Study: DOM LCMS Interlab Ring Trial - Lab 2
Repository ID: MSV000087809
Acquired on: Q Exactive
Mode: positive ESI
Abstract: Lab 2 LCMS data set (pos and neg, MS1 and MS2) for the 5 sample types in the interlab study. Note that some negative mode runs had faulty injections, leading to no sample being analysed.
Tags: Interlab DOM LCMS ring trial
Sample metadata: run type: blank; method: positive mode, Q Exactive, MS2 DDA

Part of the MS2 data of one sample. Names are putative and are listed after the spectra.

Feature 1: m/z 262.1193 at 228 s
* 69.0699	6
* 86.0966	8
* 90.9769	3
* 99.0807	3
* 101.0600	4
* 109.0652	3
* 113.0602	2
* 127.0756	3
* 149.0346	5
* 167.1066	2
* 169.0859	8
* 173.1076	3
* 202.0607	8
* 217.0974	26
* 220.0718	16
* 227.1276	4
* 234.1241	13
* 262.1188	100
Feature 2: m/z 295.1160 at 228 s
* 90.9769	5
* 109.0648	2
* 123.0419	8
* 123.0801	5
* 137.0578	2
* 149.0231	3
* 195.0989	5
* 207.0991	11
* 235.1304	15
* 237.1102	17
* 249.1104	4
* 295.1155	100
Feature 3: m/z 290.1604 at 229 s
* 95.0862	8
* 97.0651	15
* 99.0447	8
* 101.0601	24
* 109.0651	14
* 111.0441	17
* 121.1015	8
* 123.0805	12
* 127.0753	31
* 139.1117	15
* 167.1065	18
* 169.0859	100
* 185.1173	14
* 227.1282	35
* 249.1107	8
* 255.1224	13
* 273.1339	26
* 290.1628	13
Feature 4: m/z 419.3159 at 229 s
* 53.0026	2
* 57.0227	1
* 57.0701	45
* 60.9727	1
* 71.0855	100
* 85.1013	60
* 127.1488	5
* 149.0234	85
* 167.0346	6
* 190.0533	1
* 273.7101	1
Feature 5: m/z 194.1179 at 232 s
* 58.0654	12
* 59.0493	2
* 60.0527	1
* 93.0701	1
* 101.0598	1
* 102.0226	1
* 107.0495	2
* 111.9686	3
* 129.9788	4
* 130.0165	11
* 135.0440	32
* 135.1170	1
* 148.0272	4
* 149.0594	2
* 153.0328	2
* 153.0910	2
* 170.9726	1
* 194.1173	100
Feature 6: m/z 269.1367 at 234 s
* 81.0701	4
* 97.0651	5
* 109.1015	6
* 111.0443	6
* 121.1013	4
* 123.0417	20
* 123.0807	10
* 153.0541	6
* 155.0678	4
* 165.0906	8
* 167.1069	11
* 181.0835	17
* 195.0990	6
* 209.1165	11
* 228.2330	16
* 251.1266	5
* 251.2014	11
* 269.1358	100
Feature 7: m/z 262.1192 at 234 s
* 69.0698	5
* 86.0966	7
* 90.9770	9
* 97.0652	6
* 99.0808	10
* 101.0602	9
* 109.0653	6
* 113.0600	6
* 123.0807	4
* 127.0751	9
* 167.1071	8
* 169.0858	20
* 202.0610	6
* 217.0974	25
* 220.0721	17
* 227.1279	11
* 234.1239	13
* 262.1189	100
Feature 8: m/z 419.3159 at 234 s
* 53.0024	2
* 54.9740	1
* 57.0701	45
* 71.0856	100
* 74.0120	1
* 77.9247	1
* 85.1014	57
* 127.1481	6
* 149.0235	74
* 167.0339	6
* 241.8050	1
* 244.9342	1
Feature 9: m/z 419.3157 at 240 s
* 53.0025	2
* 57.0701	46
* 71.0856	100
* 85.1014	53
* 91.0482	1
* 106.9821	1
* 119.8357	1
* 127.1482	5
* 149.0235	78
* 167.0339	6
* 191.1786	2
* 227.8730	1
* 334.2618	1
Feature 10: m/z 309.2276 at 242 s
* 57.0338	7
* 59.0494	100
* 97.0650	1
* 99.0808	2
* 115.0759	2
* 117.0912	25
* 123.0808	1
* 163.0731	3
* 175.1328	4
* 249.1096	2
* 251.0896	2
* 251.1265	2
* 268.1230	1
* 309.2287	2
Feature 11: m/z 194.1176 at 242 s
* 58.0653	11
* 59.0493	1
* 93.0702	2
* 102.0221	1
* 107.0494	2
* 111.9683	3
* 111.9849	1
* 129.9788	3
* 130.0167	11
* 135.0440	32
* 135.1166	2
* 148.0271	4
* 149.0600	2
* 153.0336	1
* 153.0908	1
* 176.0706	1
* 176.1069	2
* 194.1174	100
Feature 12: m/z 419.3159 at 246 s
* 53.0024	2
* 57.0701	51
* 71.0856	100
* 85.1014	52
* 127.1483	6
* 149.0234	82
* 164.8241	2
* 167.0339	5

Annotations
1 (262.1193): [M+H]+ of C13H15N3O3. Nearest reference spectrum Imazapyr, CC(C)C1(C)N=C(c2ncccc2C(=O)O)NC1=O; the fit is partial, so an isomer is as likely.
2 (295.1160): Fragments: 237.1102 C11H18NaO4+, 207.0991 C10H16NaO3+, 195.0989 C9H16NaO3+, 123.0419 C5H8NaO2+. The ion is C13H20NaO6+.
3 (290.1604): Main product ions: 227.1282 C12H19O4+, 169.0859 C9H13O3+, 127.0753 C7H11O2+. The ion is C13H24NO6+.
4 (419.3159): The ion is C26H43O4+.
5 (194.1179): The ion is C11H16NO2+.
6 (269.1367): Likely formula C12H22O5 ([M+Na]+, ion C12H22NaO5+).
7 (262.1192): Imazapyr, CC(C)C1(C)NC(c2ncccc2C(=O)O)=NC1=O or a close isomer (C13H15N3O3, [M+H]+).
Ranked candidates for C13H15N3O3 [M+H]+: 0.30 Imazapyr, CC(C)C1(C)NC(c2ncccc2C(=O)O)=NC1=O | 0.70 not listed
8 (419.3159): The ion is C26H43O4+.
9 (419.3157): The ion is C26H43O4+. Likely class: Benzene and substituted derivatives.
10 (309.2276): Likely formula C15H32O6 ([M+H]+, ion C15H33O6+).
Ranked candidates for C15H32O6 [M+H]+: 0.28 PPG (5), CC(O)COC(C)COC(C)COC(C)COC(C)CO | 0.08 CC(O)COCC(C)OC(C)COCC(C)OC(C)CO | 0.04 CC(O)COC(C)COCC(C)OCC(C)OCC(C)O | 0.03 OCCCOCCCOCCCOCCCOCCCO | 0.57 not listed
11 (194.1176): The ion is C11H16NO2+.
12 (419.3159): The ion is C26H43O4+.
